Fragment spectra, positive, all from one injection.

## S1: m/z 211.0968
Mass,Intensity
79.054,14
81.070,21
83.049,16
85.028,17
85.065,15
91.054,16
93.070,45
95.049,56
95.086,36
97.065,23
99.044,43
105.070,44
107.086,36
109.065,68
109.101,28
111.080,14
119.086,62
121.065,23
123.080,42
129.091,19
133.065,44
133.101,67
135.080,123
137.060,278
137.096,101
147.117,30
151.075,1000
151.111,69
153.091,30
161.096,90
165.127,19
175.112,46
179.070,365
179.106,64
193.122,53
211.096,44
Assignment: The ion is C11H15O4+. Observed at 394 s.
Annotated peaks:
- m/z 93.070 C7H9+
- m/z 95.049 C6H7O+
- m/z 99.044 C5H7O2+
- m/z 105.070 C8H9+
- m/z 109.065 C7H9O+
- m/z 119.086 C9H11+ loss of C2H4O4
- m/z 133.065 C9H9O+ loss of C2H6O3
- m/z 137.060 C8H9O2+ loss of C3H6O2
- m/z 137.096 C9H13O+ loss of C2H2O3
- m/z 151.075 C9H11O2+ loss of C2H4O2
- m/z 179.070 C10H11O3+ loss of CH4O
- m/z 211.096 C11H15O4+ precursor

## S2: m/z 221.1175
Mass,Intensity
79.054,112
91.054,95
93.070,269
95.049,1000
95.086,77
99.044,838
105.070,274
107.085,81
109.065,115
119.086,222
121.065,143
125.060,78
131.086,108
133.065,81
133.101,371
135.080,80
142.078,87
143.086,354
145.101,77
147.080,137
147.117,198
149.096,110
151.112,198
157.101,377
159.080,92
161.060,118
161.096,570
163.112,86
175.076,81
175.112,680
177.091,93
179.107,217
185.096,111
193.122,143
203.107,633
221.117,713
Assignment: The ion is C13H17O3+. Observed at 384 s.
Annotated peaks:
- m/z 79.054 C6H7+
- m/z 91.054 C7H7+
- m/z 93.070 C7H9+
- m/z 95.049 C6H7O+
- m/z 95.086 C7H11+
- m/z 99.044 C5H7O2+
- m/z 105.070 C8H9+
- m/z 107.085 C8H11+
- m/z 109.065 C7H9O+
- m/z 119.086 C9H11+
- m/z 131.086 C10H11+ loss of C3H6O3
- m/z 133.065 C9H9O+ loss of C4H8O2
- m/z 143.086 C11H11+ loss of C2H6O3
- m/z 147.080 C10H11O+ loss of C3H6O2
- m/z 147.117 C11H15+ loss of C2H2O3
- m/z 151.112 C10H15O+ loss of C3H2O2
- m/z 157.101 C12H13+ loss of CH2O2 + H2O
- m/z 159.080 C11H11O+ loss of C2H6O2
- m/z 161.060 C10H9O2+ loss of C3H8O
- m/z 161.096 C11H13O+ loss of C2H4O2
- m/z 163.112 C11H15O+ loss of C2H2O2
- m/z 175.112 C12H15O+ loss of CH2O2
- m/z 177.091 C11H13O2+ loss of C2H4O
- m/z 179.107 C11H15O2+ loss of C2H2O
- m/z 185.096 C13H13O+ loss of 2 H2O
- m/z 193.122 C12H17O2+ loss of CO
- m/z 203.107 C13H15O2+ loss of H2O
- m/z 221.117 C13H17O3+ precursor

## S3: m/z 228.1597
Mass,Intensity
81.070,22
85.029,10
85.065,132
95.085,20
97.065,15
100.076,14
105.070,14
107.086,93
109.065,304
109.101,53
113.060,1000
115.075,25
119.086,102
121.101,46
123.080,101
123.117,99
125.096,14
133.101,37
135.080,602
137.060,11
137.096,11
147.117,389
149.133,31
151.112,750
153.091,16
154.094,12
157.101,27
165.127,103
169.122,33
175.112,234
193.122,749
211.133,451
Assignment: The ion is C12H22NO3+. Observed at 386 s.
Annotated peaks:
- m/z 85.065 C5H9O+
- m/z 107.086 C8H11+
- m/z 109.065 C7H9O+
- m/z 109.101 C8H13+
- m/z 113.060 C6H9O2+
- m/z 119.086 C9H11+
- m/z 123.117 C9H15+
- m/z 147.117 C11H15+ loss of CH7NO3
- m/z 151.112 C10H15O+ loss of C2H7NO2
- m/z 165.127 C11H17O+ loss of CH5NO2
- m/z 175.112 C12H15O+ loss of 2 H2O + NH3
- m/z 193.122 C12H17O2+ loss of H2O + NH3
- m/z 211.133 C12H19O3+ loss of NH3

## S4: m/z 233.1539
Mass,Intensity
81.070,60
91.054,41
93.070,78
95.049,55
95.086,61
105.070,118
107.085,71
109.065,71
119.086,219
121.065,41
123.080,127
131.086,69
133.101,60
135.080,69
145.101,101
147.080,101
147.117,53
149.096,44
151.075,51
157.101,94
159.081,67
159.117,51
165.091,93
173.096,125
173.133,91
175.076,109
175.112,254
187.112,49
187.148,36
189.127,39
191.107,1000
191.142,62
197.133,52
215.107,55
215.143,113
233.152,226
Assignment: The ion is C15H21O2+. Observed at 383 s.
Annotated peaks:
- m/z 81.070 C6H9+
- m/z 91.054 C7H7+
- m/z 93.070 C7H9+
- m/z 95.049 C6H7O+
- m/z 95.086 C7H11+
- m/z 105.070 C8H9+
- m/z 107.085 C8H11+
- m/z 109.065 C7H9O+
- m/z 119.086 C9H11+
- m/z 131.086 C10H11+
- m/z 147.080 C10H11O+ loss of C5H10O
- m/z 147.117 C11H15+ loss of C4H6O2
- m/z 151.075 C9H11O2+ loss of C6H10
- m/z 157.101 C12H13+ loss of C3H8O2
- m/z 159.081 C11H11O+ loss of C4H10O
- m/z 159.117 C12H15+ loss of C3H6O2
- m/z 173.096 C12H13O+ loss of C3H8O
- m/z 173.133 C13H17+ loss of C2H4O2
- m/z 175.076 C11H11O2+ loss of C4H10
- m/z 175.112 C12H15O+ loss of C3H6O
- m/z 187.112 C13H15O+ loss of C2H6O
- m/z 191.107 C12H15O2+ loss of C3H6
- m/z 191.142 C13H19O+ loss of C2H2O
- m/z 197.133 C15H17+ loss of 2 H2O
- m/z 215.143 C15H19O+ loss of H2O
- m/z 233.152 C15H21O2+ precursor

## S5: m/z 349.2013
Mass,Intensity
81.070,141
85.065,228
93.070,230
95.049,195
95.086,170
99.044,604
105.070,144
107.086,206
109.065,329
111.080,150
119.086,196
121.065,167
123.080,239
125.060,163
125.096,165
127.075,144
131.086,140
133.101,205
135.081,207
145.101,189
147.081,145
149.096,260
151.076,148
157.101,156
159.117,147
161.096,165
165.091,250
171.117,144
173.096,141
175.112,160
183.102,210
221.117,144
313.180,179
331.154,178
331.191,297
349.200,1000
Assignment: The ion is C20H29O5+. Observed at 389 s.
Annotated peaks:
- m/z 81.070 C6H9+
- m/z 85.065 C5H9O+
- m/z 93.070 C7H9+
- m/z 95.049 C6H7O+
- m/z 95.086 C7H11+
- m/z 99.044 C5H7O2+
- m/z 105.070 C8H9+
- m/z 107.086 C8H11+
- m/z 109.065 C7H9O+
- m/z 111.080 C7H11O+
- m/z 119.086 C9H11+
- m/z 125.096 C8H13O+
- m/z 127.075 C7H11O2+
- m/z 131.086 C10H11+
- m/z 147.081 C10H11O+
- m/z 151.076 C9H11O2+
- m/z 157.101 C12H13+
- m/z 159.117 C12H15+
- m/z 161.096 C11H13O+
- m/z 171.117 C13H15+
- m/z 173.096 C12H13O+
- m/z 175.112 C12H15O+
- m/z 183.102 C10H15O3+
- m/z 221.117 C13H17O3+
- m/z 313.180 C20H25O3+ loss of 2 H2O
- m/z 331.191 C20H27O4+ loss of H2O
- m/z 349.200 C20H29O5+ precursor

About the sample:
Source given for the study: environmental samples
Mass spectrometer: Q Exactive
Preparation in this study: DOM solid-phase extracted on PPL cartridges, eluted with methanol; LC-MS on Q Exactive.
This injection: extract: PPL solid-phase extraction, methanol; setting: water depth 150 m; material: seawater dissolved organic matter (PPL extract)
Data set: DOM - Patagonia Fjord
Accession: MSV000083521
